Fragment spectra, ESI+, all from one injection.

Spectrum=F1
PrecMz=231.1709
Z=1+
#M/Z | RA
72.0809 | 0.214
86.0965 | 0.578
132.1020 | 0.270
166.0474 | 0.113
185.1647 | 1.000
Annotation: Fragments: 185.1647 C10H21N2O+, 132.1020 C6H14NO2+, 86.0965 C5H12N+, 72.0809 C4H10N+. Ion C11H23N2O3+, likely [M+H]+ of C11H22N2O3; structure open. Likely class: Carboxylic acids and derivatives. Estimated probability 0.93. It comes off at 78 s.

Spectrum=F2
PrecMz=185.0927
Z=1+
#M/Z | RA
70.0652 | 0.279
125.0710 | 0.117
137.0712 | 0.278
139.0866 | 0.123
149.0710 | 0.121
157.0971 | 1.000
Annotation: Ion C8H13N2O3+, likely [M+H]+ of C8H12N2O3; structure open. Estimated probability 0.77. It comes off at 100 s.
Ranked candidates for C8H12N2O3 [M+H]+: O=C1NC(CO)C(=O)N2CCCC12: 0.38; O=C1C(CO)NC(=O)N2CCCC12: 0.04; S,R,R-cyclo(Ala, OHPro), CC1N=C(O)C2CC(O)CN2C1=O: 0.03; other: 0.55

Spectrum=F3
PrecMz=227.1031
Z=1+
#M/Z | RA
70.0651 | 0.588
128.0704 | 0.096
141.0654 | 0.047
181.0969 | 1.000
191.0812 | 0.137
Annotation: Main product ions: 191.0812 C10H11N2O2+, 181.0969 C9H13N2O2+, 128.0704 C6H10NO2+, 70.0651 C4H8N+. Ion C10H15N2O4+, likely [M+H]+ of C10H14N2O4; structure open. Estimated probability 0.92. It comes off at 130 s.

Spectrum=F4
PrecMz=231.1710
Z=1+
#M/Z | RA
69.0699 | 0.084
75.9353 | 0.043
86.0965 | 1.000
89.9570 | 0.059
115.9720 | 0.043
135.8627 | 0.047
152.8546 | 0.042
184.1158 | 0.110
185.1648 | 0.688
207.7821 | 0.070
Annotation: Ion C11H23N2O3+, likely [M+H]+ of C11H22N2O3; structure open. Likely class: Carboxylic acids and derivatives. Estimated probability 0.98. It comes off at 167 s.
Ranked candidates for C11H22N2O3 [M+H]+: Leucylvaline, CC(C)CC(N)C(=O)NC(C(=O)O)C(C)C: 0.17; H-Ile-Val-OH, CCC(C)C(N)C(=O)NC(C(=O)O)C(C)C: 0.12; other: 0.71

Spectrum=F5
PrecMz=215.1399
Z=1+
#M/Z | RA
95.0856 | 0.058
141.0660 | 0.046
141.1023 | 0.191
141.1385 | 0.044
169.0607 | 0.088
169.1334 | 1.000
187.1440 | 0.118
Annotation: Tentative composition C10H19N2O3+. Estimated probability 0.68. It comes off at 177 s.
Ranked candidates for C10H18N2O3 [M+H]+: Dethiobiotin, CC1NC(=O)NC1CCCCCC(=O)O: 0.08; 3-butan-2-yl-6-(1-hydroxyethyl)piperazine-2,5-dione, CCC(C)C1NC(=O)C(C(C)O)NC1=O (in silico): 0.06; CC(C)CC1NC(=O)C(C(C)O)NC1=O: 0.04; other: 0.82

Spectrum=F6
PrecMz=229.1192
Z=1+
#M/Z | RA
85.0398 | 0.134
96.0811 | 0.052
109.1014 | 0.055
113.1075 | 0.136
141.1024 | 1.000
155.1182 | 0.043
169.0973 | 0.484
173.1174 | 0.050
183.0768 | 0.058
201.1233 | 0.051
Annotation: Ion C10H17N2O4+, likely [M+H]+ of C10H16N2O4; structure open. Likely class: Carboxylic acids and derivatives. Estimated probability 0.97. It comes off at 248 s.
Ranked candidates for C10H16N2O4 [M+H]+: CC(C)CC1NC(=O)C(CC(=O)O)NC1=O: 0.31; other: 0.69

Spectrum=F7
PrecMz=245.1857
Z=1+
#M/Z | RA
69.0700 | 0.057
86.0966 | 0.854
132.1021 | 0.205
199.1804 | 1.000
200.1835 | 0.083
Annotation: Main product ions: 199.1804 C11H23N2O+, 132.1021 C6H14NO2+, 86.0966 C5H12N+. Ion C12H25N2O3+, likely [M+H]+ of C12H24N2O3; structure open. Estimated probability 0.98. It comes off at 289 s.
Ranked candidates for C12H24N2O3 [M+H]+: H-Leu-Ile-OH, CCC(C)C(NC(=O)C(N)CC(C)C)C(=O)O: 0.07; Isoleucylisoleucine, CCC(C)C(N)C(=O)NC(C(=O)O)C(C)CC: 0.07; Leucylleucine, CC(C)CC(N)C(=O)NC(CC(C)C)C(=O)O: 0.05; H-Ile-Leu-OH, CCC(C)C(N)C(=O)NC(CC(C)C)C(=O)O: 0.04; other: 0.77

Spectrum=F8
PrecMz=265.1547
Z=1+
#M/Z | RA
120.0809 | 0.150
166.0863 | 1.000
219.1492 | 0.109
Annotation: Assigned ions: 166.0863 C9H12NO2+, 120.0809 C8H10N+. Ion C14H21N2O3+, likely [M+H]+ of C14H20N2O3; structure open. Estimated probability 0.97. It comes off at 326 s.
Ranked candidates for C14H20N2O3 [M+H]+: Valylphenylalanine, CC(C)C(N)C(=O)NC(Cc1ccccc1)C(=O)O: 0.30; other: 0.70

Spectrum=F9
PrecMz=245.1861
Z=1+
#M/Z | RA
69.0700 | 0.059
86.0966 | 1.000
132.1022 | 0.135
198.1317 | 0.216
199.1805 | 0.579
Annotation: Ion C12H25N2O3+, likely [M+H]+ of C12H24N2O3; structure open. Estimated probability 0.98. It comes off at 332 s.
Ranked candidates for C12H24N2O3 [M+H]+: H-Leu-Ile-OH, CCC(C)C(NC(=O)C(N)CC(C)C)C(=O)O: 0.07; Isoleucylisoleucine, CCC(C)C(N)C(=O)NC(C(=O)O)C(C)CC: 0.07; Leucylleucine, CC(C)CC(N)C(=O)NC(CC(C)C)C(=O)O: 0.05; H-Ile-Leu-OH, CCC(C)C(N)C(=O)NC(CC(C)C)C(=O)O: 0.04; other: 0.77

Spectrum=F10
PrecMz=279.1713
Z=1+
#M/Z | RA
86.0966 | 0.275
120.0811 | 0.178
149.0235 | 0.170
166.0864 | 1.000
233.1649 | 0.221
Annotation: Main product ions: 233.1649 C14H21N2O+, 166.0864 C9H12NO2+, 86.0966 C5H12N+. Ion C15H23N2O3+, likely [M+H]+ of C15H22N2O3; structure open. Estimated probability 0.70. It comes off at 382 s.
Ranked candidates for C15H22N2O3 [M+H]+: H-Ile-Phe, CCC(C)C(N)C(=O)NC(Cc1ccccc1)C(=O)O: 0.07; H-Leu-Phe-OH, CC(C)CC(N)C(=O)NC(Cc1ccccc1)C(=O)O: 0.05; other: 0.88

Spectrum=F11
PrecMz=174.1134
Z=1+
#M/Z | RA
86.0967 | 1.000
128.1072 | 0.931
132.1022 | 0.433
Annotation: Ion formula C8H16NO3+; adduct and structure open. Estimated probability 1.00. It comes off at 385 s.

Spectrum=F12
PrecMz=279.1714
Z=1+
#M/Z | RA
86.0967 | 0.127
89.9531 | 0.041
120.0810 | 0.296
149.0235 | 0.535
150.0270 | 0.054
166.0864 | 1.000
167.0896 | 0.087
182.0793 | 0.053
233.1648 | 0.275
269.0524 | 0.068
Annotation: Fragment formulas: 233.1648 C14H21N2O+, 166.0864 C9H12NO2+, 149.0235 C8H5O3+, 120.0810 C8H10N+. Ion C15H23N2O3+, likely [M+H]+ of C15H22N2O3; structure open. Estimated probability 0.91. It comes off at 402 s.

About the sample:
Species named by the depositors: Actinobacteria
Study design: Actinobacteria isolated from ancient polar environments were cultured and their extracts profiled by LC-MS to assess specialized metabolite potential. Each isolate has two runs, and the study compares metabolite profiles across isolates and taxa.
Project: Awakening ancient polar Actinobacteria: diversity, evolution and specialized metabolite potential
